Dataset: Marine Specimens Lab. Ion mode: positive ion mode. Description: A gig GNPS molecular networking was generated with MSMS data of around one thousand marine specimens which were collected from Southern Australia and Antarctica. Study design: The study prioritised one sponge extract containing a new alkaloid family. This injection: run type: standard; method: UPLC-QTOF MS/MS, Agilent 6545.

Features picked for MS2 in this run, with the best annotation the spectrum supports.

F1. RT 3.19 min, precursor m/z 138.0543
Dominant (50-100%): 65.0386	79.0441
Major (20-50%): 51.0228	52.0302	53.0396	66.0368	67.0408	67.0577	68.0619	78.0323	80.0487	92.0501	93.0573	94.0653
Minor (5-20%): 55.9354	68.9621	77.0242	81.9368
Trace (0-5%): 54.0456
The ion is C7H8NO2+. Likely class: Pyridines and derivatives.
Peaks: 51.0228: C4H3+ (C3H5NO2 lost); 53.0396: C4H5+ (C3H3NO2 lost); 65.0386: C5H5+ (C2H3NO2 lost); 78.0323: C5H4N+ (C2H4O2 lost); 80.0487: C5H6N+ (C2H2O2 lost); 92.0501: C6H6N+ (CH2O2 lost); 94.0653: C6H8N+ (CO2 lost)

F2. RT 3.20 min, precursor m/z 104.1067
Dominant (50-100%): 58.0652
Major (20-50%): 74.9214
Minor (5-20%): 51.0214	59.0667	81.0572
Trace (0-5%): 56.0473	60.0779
The ion is C5H14NO+. Likely class: Organonitrogen compounds.
Peaks: 58.0652: C3H8N+ (C2H6O lost)

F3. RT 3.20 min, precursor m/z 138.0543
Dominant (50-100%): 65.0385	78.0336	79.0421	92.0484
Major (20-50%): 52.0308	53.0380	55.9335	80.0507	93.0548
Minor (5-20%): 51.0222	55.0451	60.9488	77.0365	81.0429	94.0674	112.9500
The ion is C7H8NO2+. Likely class: Pyridines and derivatives.
Peaks: 51.0222: C4H3+ (C3H5NO2 lost); 53.0380: C4H5+ (C3H3NO2 lost); 65.0385: C5H5+ (C2H3NO2 lost); 78.0336: C5H4N+ (C2H4O2 lost); 80.0507: C5H6N+ (C2H2O2 lost); 92.0484: C6H6N+ (CH2O2 lost)

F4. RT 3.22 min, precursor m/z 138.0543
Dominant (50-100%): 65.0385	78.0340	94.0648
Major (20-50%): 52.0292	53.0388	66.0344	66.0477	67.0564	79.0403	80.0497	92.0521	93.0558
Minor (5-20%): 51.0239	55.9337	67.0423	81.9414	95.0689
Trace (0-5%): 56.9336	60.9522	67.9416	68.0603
The ion is C7H8NO2+. Likely class: Pyridines and derivatives.
Peaks: 51.0239: C4H3+ (C3H5NO2 lost); 53.0388: C4H5+ (C3H3NO2 lost); 65.0385: C5H5+ (C2H3NO2 lost); 66.0344: C4H4N+ (C3H4O2 lost); 78.0340: C5H4N+ (C2H4O2 lost); 80.0497: C5H6N+ (C2H2O2 lost); 94.0648: C6H8N+ (CO2 lost)

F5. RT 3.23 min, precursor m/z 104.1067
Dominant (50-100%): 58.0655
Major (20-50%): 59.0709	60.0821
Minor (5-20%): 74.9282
The ion is C5H14NO+. Likely class: Organonitrogen compounds.
Peaks: 58.0655: C3H8N+ (C2H6O lost); 60.0821: C3H10N+ (C2H4O lost)

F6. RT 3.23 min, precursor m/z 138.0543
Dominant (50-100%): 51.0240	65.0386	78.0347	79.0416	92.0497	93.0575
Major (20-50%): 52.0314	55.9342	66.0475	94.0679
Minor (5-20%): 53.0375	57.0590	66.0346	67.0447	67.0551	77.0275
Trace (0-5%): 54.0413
The ion is C7H8NO2+. Likely class: Pyridines and derivatives.
Peaks: 51.0240: C4H3+ (C3H5NO2 lost); 65.0386: C5H5+ (C2H3NO2 lost); 66.0346: C4H4N+ (C3H4O2 lost); 67.0551: C5H7+ (C2HNO2 lost); 78.0347: C5H4N+ (C2H4O2 lost); 92.0497: C6H6N+ (CH2O2 lost)

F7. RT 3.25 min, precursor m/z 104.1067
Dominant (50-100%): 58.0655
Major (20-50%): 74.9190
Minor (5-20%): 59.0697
The ion is C5H14NO+. Likely class: Organonitrogen compounds.
Peaks: 58.0655: C3H8N+ (C2H6O lost)

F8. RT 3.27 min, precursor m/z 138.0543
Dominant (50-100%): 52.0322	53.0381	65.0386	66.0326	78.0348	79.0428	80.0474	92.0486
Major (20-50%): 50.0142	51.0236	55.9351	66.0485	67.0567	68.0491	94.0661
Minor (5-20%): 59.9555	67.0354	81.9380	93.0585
The ion is C7H8NO2+. Likely class: Pyridines and derivatives.
Peaks: 51.0236: C4H3+ (C3H5NO2 lost); 53.0381: C4H5+ (C3H3NO2 lost); 65.0386: C5H5+ (C2H3NO2 lost); 66.0326: C4H4N+ (C3H4O2 lost); 68.0491: C4H6N+ (C3H2O2 lost); 78.0348: C5H4N+ (C2H4O2 lost); 92.0486: C6H6N+ (CH2O2 lost); 94.0661: C6H8N+ (CO2 lost)

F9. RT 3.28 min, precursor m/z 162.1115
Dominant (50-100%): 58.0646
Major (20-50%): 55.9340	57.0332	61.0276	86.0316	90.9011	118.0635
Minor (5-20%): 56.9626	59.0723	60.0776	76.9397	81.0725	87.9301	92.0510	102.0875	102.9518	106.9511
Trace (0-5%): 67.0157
The ion is C7H16NO3+.
Peaks: 57.0332: C3H5O+; 58.0646: C3H8N+; 61.0276: C2H5O2+

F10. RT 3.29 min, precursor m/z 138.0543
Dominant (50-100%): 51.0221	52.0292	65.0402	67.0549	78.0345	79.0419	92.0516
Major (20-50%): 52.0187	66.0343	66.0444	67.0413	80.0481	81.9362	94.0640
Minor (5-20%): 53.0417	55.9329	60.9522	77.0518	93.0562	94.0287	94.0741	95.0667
The ion is C7H8NO2+. Likely class: Pyridines and derivatives.
Peaks: 51.0221: C4H3+ (C3H5NO2 lost); 52.0187: C3H2N+ (C4H6O2 lost); 66.0343: C4H4N+ (C3H4O2 lost); 67.0549: C5H7+ (C2HNO2 lost); 78.0345: C5H4N+ (C2H4O2 lost); 94.0287: C5H4NO+ (C2H4O lost); 94.0640: C6H8N+ (CO2 lost)

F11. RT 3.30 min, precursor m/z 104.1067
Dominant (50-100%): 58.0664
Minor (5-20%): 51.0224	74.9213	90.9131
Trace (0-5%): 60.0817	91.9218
The ion is C5H14NO+. Likely class: Organonitrogen compounds.
Peaks: 58.0664: C3H8N+ (C2H6O lost); 60.0817: C3H10N+ (C2H4O lost)

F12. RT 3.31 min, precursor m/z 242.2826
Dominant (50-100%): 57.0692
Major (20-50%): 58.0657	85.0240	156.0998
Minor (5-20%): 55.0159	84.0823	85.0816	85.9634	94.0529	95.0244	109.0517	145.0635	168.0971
The ion is C16H36N+. Likely class: Organonitrogen compounds.
Peaks: 57.0692: C4H9+; 58.0657: C3H8N+

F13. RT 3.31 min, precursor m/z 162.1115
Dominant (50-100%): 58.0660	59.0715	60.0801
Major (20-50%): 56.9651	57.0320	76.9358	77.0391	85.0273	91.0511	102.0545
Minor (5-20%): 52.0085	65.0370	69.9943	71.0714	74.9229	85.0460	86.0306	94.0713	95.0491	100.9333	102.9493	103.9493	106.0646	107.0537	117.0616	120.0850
The ion is C7H16NO3+.
Peaks: 57.0320: C3H5O+; 58.0660: C3H8N+; 60.0801: C3H10N+; 65.0370: C5H5+ (C2H11NO3 lost); 77.0391: C6H5+ (CH11NO3 lost); 85.0273: C4H5O2+ (C3H11NO lost); 95.0491: C6H7O+ (CH9NO2 lost); 102.0545: C4H8NO2+ (C3H8O lost)

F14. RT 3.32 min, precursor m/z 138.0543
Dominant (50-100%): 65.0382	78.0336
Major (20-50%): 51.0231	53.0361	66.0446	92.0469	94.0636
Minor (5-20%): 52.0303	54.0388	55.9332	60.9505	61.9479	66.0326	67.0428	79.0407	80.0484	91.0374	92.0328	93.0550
The ion is C7H8NO2+. Likely class: Pyridines and derivatives.
Peaks: 51.0231: C4H3+ (C3H5NO2 lost); 65.0382: C5H5+ (C2H3NO2 lost); 66.0326: C4H4N+ (C3H4O2 lost); 78.0336: C5H4N+ (C2H4O2 lost); 80.0484: C5H6N+ (C2H2O2 lost); 94.0636: C6H8N+ (CO2 lost)

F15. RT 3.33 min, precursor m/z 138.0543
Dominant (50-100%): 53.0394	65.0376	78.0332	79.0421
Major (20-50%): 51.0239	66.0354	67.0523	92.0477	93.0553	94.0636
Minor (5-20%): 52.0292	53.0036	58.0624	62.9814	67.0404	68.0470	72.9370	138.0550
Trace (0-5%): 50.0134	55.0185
The ion is C7H8NO2+. Likely class: Pyridines and derivatives.
Peaks: 51.0239: C4H3+ (C3H5NO2 lost); 53.0036: C3HO+ (C4H7NO lost); 53.0394: C4H5+ (C3H3NO2 lost); 55.0185: C3H3O+ (C4H5NO lost); 65.0376: C5H5+ (C2H3NO2 lost); 78.0332: C5H4N+ (C2H4O2 lost); 94.0636: C6H8N+ (CO2 lost); 138.0550: precursor

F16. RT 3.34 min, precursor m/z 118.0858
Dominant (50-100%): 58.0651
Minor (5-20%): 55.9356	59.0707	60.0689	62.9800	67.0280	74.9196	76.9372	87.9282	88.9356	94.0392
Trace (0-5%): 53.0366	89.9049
The ion is C5H12NO2+. Likely class: Carboxylic acids and derivatives.
Peaks: 58.0651: C3H8N+ (C2H4O2 lost)

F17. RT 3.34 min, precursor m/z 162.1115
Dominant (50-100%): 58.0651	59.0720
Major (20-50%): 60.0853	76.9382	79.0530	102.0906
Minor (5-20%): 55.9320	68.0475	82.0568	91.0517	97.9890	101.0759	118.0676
The ion is C7H16NO3+.
Peaks: 58.0651: C3H8N+; 79.0530: C6H7+ (CH9NO3 lost); 102.0906: C5H12NO+ (C2H4O2 lost)

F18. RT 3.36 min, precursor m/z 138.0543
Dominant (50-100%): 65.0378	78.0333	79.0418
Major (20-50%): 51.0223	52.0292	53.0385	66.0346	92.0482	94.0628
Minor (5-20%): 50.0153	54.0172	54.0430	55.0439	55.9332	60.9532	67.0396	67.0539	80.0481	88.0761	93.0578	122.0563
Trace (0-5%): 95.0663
The ion is C7H8NO2+. Likely class: Pyridines and derivatives.
Peaks: 51.0223: C4H3+ (C3H5NO2 lost); 53.0385: C4H5+ (C3H3NO2 lost); 65.0378: C5H5+ (C2H3NO2 lost); 66.0346: C4H4N+ (C3H4O2 lost); 67.0539: C5H7+ (C2HNO2 lost); 78.0333: C5H4N+ (C2H4O2 lost); 92.0482: C6H6N+ (CH2O2 lost)
